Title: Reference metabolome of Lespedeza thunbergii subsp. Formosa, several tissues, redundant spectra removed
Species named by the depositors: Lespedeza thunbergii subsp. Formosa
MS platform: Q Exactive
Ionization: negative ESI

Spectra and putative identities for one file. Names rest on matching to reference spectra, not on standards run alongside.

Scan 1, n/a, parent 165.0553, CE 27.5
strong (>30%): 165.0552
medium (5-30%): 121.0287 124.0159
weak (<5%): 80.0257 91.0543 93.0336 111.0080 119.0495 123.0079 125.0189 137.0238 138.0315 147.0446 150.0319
Peaks explained: 147.0446 C9H7O2-, 137.0238 C7H5O3-, 121.0287 C7H5O2-, 119.0495 C8H7O-. Composition C9H9O3-; not identified further.

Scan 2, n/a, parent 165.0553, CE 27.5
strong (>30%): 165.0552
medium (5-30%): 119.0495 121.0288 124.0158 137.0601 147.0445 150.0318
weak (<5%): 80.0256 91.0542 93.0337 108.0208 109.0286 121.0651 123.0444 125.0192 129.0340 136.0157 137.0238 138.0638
Peaks explained: 147.0445 C9H7O2-, 137.0601 C8H9O2-, 121.0288 C7H5O2-. Composition C9H9O3-; not identified further.

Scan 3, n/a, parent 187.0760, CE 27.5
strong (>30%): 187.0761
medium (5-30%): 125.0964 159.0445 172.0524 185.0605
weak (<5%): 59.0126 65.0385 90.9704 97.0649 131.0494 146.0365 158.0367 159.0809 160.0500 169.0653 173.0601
Fragment formulas: 173.0601 C11H9O2-, 159.0445 C10H7O2-. Composition C12H11O2-; not identified further.

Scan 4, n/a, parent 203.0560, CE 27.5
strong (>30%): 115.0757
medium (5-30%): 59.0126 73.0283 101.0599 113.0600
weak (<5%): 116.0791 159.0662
Likely formula C8H12O6 ([M-H]-, ion C8H11O6-).

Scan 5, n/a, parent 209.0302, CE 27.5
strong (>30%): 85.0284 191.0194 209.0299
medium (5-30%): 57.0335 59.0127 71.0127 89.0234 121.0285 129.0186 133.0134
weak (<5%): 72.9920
C6H10O8, seen as [M-H]-. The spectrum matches Mucic acid, O=C(O)C(O)C(O)C(O)C(O)C(=O)O (MSI level 2).

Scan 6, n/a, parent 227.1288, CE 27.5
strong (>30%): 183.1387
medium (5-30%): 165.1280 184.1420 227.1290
Composition C12H19O4-; not identified further.

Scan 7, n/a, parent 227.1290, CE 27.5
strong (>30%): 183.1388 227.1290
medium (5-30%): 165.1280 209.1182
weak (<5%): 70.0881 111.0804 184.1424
Peaks explained: 209.1182 C12H17O3-, 183.1388 C11H19O2-, 165.1280 C11H17O-. Composition C12H19O4-; not identified further. Likely class: Fatty Acyls.

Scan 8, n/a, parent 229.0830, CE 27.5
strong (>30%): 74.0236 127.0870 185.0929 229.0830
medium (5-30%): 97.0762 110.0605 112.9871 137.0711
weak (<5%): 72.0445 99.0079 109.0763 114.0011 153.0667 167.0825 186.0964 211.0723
Likely formula C9H14N2O5 ([M-H]-, ion C9H13N2O5-). Likely class: Carboxylic acids and derivatives.

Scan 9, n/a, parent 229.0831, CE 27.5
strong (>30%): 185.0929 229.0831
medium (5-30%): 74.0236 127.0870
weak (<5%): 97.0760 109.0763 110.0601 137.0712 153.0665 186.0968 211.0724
Fragments: 185.0929 C8H13N2O3-, 153.0665 C7H9N2O2-, 127.0870 C6H11N2O-. Likely formula C9H14N2O5 ([M-H]-, ion C9H13N2O5-).

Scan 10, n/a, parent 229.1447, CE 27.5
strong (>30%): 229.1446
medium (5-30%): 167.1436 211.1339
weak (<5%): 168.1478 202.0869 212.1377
Dodecanedioic acid, C12H22O4, [M-H]-, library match (level 2). SMILES O=C(O)CCCCCCCCCCC(=O)O Shorthand FA 12:1;O2. Chain isomers are possible.

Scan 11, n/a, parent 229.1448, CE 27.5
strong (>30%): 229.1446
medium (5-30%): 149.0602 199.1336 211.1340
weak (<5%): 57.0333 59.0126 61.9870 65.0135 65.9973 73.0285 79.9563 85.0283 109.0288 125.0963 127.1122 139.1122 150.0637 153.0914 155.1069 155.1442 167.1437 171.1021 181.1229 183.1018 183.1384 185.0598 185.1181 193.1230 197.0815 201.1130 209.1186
Fragments: 211.1340 C12H19O3-, 199.1336 C11H19O3-, 149.0602 C9H9O2-. Composition C12H21O4-; not identified further.

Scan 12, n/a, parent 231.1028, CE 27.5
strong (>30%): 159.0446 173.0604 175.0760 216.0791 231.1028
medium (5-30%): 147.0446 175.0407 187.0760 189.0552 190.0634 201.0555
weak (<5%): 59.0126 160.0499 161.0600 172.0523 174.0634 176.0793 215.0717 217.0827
Peaks explained: 173.0604 C11H9O2-, 159.0446 C10H7O2-. Likely formula C14H16O3 ([M-H]-, ion C14H15O3-).

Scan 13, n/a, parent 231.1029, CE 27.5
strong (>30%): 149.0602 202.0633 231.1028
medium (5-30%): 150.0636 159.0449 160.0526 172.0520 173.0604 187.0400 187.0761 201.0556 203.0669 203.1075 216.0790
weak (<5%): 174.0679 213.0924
Likely formula C14H16O3 ([M-H]-, ion C14H15O3-).

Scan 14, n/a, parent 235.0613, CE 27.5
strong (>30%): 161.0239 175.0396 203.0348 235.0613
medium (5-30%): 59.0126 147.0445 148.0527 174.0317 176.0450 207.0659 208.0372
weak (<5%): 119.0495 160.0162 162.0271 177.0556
Peaks explained: 203.0348 C11H7O4-, 175.0396 C10H7O3-, 161.0239 C9H5O3-. Composition C12H11O5-; not identified further.

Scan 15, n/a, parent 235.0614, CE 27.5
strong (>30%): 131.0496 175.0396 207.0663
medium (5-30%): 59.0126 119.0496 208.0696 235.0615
Fragments: 207.0663 C11H11O4-, 175.0396 C10H7O3-, 131.0496 C9H7O-. Composition C12H11O5-; not identified further.

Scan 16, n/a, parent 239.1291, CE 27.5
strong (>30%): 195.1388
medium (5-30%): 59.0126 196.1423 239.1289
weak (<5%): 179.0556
Likely formula C13H20O4 ([M-H]-, ion C13H19O4-).

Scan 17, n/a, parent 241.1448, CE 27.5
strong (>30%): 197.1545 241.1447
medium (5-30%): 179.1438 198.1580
Composition C13H21O4-; not identified further.

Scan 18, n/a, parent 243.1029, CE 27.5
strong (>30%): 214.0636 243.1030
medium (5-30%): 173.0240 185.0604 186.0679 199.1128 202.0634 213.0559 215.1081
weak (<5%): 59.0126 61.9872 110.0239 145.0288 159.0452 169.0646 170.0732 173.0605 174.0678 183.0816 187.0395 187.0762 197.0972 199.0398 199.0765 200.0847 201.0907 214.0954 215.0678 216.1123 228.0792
Composition C15H15O3-; not identified further.
